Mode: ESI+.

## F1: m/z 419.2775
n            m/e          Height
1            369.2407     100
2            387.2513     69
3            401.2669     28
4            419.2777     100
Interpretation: Ion C23H40NaO5+, likely [M+Na]+ of C23H40O5; structure open. Likely class: Fatty Acyls. Confidence 0.98. tR 746 s.
Annotated peaks: 387.2513 C22H36NaO4+ loss of CH4O; 401.2669 C23H38NaO4+ loss of H2O; 419.2777 precursor

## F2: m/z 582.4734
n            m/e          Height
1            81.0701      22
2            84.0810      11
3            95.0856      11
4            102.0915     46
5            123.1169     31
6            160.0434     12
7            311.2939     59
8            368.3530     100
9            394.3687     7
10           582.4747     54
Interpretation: The ion is C34H64NO6+. Confidence 0.93. tR 749 s.
Annotated peaks: 81.0701 C6H9+; 84.0810 C5H10N+; 95.0856 C7H11+; 102.0915 C5H12NO+; 123.1169 C9H15+; 311.2939 C20H39O2+; 368.3530 C23H46NO2+; 394.3687 C25H48NO2+; 582.4747 precursor

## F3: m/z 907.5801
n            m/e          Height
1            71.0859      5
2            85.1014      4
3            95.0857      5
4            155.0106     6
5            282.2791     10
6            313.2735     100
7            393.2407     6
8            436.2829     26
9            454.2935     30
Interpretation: The ion is C42H89N2O14P2+. Likely class: Glycerophospholipids. Confidence 0.99. tR 764 s.
Annotated peaks: 71.0859 C5H11+; 85.1014 C6H13+; 95.0857 C7H11+; 155.0106 C3H8O5P+; 282.2791 C18H36NO+; 313.2735 C19H37O3+; 436.2829 C21H43NO6P+; 454.2935 C21H45NO7P+

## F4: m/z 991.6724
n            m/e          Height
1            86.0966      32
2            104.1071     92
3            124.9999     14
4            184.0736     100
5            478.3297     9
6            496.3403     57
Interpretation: The ion is C48H101N2O14P2+. Likely class: Glycerophospholipids. Confidence 0.98. tR 769 s.
Annotated peaks: 86.0966 C5H12N+; 104.1071 C5H14NO+; 124.9999 C2H6O4P+; 184.0736 C5H15NO4P+; 478.3297 C24H49NO6P+; 496.3403 C24H51NO7P+

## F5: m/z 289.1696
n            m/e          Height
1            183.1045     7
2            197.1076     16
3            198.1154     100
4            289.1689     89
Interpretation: Neutral formula C20H20N2 ([M+H]+); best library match DTPD, SMILES Cc1ccccc1Nc1ccc(Nc2ccccc2C)cc1. tR 776 s.
Annotated peaks: 197.1076 C13H13N2+ from *Nc1ccc(Nc2ccccc2C)cc1; 198.1154 C13H14N2+•; 289.1689 precursor

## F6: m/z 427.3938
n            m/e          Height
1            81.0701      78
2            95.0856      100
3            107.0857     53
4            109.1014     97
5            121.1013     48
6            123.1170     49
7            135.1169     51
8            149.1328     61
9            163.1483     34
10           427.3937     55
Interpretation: Ion C30H51O+, likely [M+H]+ of C30H50O; structure open. Likely class: Prenol lipids. Confidence 0.93. tR 784 s.
Possible structures for C30H50O [M+H]+ (probability): Friedelin, CC1C(=O)CCC2C1(C)CCC1C2(C)CCC2(C)C3CC(C)(C)CCC3(C)CCC12C, p=34%; Germanicol, CC1(C)C=C2C3CCC4C5(C)CCC(O)C(C)(C)C5CCC4(C)C3(C)CCC2(C)CC1, p=8%; CC1C(=O)CCC2C1(C)CCC1(C)C3(C)CCC4(C)CCC(C)(C)CC4C3CCC21C, p=5%; CC1CC(C)(C)CC2C1CCC1(C)C3CCC4(C)C(C)C(=O)CCC4C3(C)CCC21C, p=3%; none of these, p=50%
Annotated peaks: 81.0701 C6H9+; 95.0856 C7H11+; 107.0857 C8H11+; 109.1014 C8H13+; 121.1013 C9H13+; 123.1170 C9H15+; 135.1169 C10H15+; 149.1328 C11H17+; 163.1483 C12H19+; 427.3937 precursor

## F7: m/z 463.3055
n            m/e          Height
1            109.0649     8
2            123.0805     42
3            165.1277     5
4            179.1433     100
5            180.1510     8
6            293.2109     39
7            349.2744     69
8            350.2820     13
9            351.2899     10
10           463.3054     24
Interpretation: The ion is C27H43O6+. Likely class: Fatty Acyls. Confidence 0.96. tR 785 s.
Annotated peaks: 109.0649 C7H9O+; 123.0805 C8H11O+; 165.1277 C11H17O+; 179.1433 C12H19O+; 293.2109 C18H29O3+; 349.2744 C22H37O3+; 350.2820 C22H38O3+•; 351.2899 C22H39O3+; 463.3054 precursor

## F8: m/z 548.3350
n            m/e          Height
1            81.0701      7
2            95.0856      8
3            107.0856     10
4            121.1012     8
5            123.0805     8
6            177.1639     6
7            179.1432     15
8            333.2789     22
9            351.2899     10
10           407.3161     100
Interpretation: The ion is C27H51NO8P+. Likely class: Glycerophospholipids. Confidence 1.00. tR 786 s.
Annotated peaks: 81.0701 C6H9+; 95.0856 C7H11+; 107.0856 C8H11+; 121.1012 C9H13+; 123.0805 C8H11O+; 177.1639 C13H21+; 179.1432 C12H19O+; 333.2789 C22H37O2+; 351.2899 C22H39O3+; 407.3161 C25H43O4+

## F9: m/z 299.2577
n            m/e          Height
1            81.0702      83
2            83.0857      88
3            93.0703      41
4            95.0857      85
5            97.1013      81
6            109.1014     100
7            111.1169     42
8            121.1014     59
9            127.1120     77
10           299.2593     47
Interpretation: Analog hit: FA 18:2;O | [M+H]+ | delta +2.0157 | +H2. That gives C18H34O3 ([M+H]+). The scaffold is a hypothesis. tR 791 s.
Annotated peaks: 81.0702 C6H9+; 83.0857 C6H11+; 93.0703 C7H9+; 95.0857 C7H11+; 97.1013 C7H13+; 109.1014 C8H13+; 111.1169 C8H15+; 121.1014 C9H13+; 127.1120 C8H15O+; 299.2593 precursor

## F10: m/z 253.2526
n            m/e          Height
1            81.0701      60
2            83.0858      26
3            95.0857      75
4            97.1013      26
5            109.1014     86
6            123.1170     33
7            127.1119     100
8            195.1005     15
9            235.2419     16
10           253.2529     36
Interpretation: The ion is C17H33O+. Confidence 0.98. tR 792 s.
Annotated peaks: 81.0701 C6H9+; 83.0858 C6H11+; 95.0857 C7H11+; 97.1013 C7H13+; 109.1014 C8H13+; 123.1170 C9H15+; 127.1119 C8H15O+; 235.2419 C17H31+ loss of H2O; 253.2529 precursor

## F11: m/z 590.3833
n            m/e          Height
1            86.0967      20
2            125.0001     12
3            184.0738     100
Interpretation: [M+H]+ of PC 22:2, C30H56NO8P. Confidence 0.96. tR 801 s.
Annotated peaks: 86.0967 C5H12N+; 125.0001 C2H6O4P+; 184.0738 C5H15NO4P+

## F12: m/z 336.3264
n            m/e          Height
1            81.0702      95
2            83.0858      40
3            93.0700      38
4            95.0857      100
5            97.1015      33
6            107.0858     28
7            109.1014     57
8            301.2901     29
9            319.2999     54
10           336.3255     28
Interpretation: The ion is C22H42NO+. Confidence 0.99. tR 825 s.
Annotated peaks: 81.0702 C6H9+; 83.0858 C6H11+; 93.0700 C7H9+; 95.0857 C7H11+; 97.1015 C7H13+; 107.0858 C8H11+; 109.1014 C8H13+; 301.2901 C22H37+ loss of H2O + NH3; 319.2999 C22H39O+ loss of NH3; 336.3255 precursor

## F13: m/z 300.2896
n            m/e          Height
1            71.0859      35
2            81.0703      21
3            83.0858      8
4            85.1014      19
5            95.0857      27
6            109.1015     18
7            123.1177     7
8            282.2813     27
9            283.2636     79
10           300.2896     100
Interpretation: The ion is C18H38NO2+. Likely class: Organonitrogen compounds. Confidence 1.00. tR 827 s.
Annotated peaks: 71.0859 C5H11+; 81.0703 C6H9+; 83.0858 C6H11+; 85.1014 C6H13+; 95.0857 C7H11+; 109.1015 C8H13+; 123.1177 C9H15+; 283.2636 C18H35O2+ loss of NH3; 300.2896 precursor

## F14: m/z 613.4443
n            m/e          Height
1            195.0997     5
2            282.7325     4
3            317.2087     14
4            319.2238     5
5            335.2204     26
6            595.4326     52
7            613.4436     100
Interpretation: Ion C36H62NaO6+, likely [M+Na]+ of C36H62O6; structure open. Likely class: Fatty Acyls. Confidence 0.94. tR 882 s.
Annotated peaks: 195.0997 C9H16NaO3+; 317.2087 C18H30NaO3+; 319.2238 C18H32NaO3+; 335.2204 C18H32NaO4+; 595.4326 C36H60NaO5+ loss of H2O; 613.4436 precursor

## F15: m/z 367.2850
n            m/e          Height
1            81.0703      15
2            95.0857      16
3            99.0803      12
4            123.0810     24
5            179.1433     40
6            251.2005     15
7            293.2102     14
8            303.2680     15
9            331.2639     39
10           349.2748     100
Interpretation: Ion C22H39O4+, likely [M+H]+ of C22H38O4; structure open. Confidence 0.91. tR 885 s.
Annotated peaks: 81.0703 C6H9+; 95.0857 C7H11+; 99.0803 C6H11O+; 123.0810 C8H11O+; 179.1433 C12H19O+; 251.2005 C16H27O2+; 293.2102 C18H29O3+ loss of C4H10O; 303.2680 C21H35O+ loss of CH2O2 + H2O; 331.2639 C22H35O2+ loss of 2 H2O; 349.2748 C22H37O3+ loss of H2O

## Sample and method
Organism or sample type: Solanum lycopersicum
MS platform: Q Exactive
Extract: methanol-water (1:1)
Method: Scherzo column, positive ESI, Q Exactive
Material: Core
Title: Tomato Endophyte Positive Mode
